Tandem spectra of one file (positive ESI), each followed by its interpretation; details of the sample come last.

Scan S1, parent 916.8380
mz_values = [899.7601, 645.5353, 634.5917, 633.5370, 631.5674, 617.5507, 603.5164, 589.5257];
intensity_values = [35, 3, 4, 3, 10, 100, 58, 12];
Lipid: TG 55:3 (C58H106O6, [M+NH4]+). RT 28.5 min.

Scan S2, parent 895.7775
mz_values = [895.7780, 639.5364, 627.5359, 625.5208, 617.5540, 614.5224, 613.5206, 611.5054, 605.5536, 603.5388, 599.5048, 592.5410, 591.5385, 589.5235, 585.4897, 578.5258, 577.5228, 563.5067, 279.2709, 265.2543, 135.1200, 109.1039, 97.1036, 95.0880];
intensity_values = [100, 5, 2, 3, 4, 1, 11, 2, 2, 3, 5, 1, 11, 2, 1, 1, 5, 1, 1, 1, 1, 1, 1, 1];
annotation = ["C56H104NaO6+ precursor", "C40H72NaO4+", "C39H72NaO4+", "C39H70NaO4+", "C40H73O4+", "", "", "C38H68NaO4+", "", "C39H71O4+", "C37H68NaO4+", "", "C38H71O4+", "C38H69O4+", "", "", "C37H69O4+", "C36H67O4+", "C19H35O+", "C18H33O+", "", "", "", ""]
C56H104NaO6+; most likely C56H104O6 as [M+Na]+. No structure assigned. Class: Glycerolipids. Estimated probability 0.98. RT 28.5 min.

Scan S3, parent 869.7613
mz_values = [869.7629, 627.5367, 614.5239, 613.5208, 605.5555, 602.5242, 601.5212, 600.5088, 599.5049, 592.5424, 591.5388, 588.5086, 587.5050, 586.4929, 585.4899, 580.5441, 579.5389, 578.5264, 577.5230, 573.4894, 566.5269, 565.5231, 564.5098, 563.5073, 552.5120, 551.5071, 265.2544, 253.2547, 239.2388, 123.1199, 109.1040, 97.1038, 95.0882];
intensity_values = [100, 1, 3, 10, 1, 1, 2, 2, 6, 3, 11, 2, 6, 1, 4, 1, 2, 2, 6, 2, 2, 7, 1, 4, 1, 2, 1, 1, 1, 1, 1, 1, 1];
annotation = ["C54H102NaO6+ precursor", "C39H72NaO4+", "", "C38H70NaO4+", "C39H73O4+", "", "", "", "C37H68NaO4+", "", "C38H71O4+", "", "", "", "C36H66NaO4+", "", "C37H71O4+", "", "C37H69O4+", "", "", "C36H69O4+", "", "C36H67O4+", "", "C35H67O4+", "C18H33O+", "C17H33O+", "C16H31O+", "", "", "", ""]
C54H102NaO6+; most likely C54H102O6 as [M+Na]+. No structure assigned. Class: Glycerolipids. Estimated probability 0.94. RT 28.5 min.

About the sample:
Sample origin: Homo sapiens
Instrument: LTQ Orbitrap Velos
Treatment: viral protein NSP7 plasmid
Time: 48 h
Strain: HEK293T
Material: cells
Project: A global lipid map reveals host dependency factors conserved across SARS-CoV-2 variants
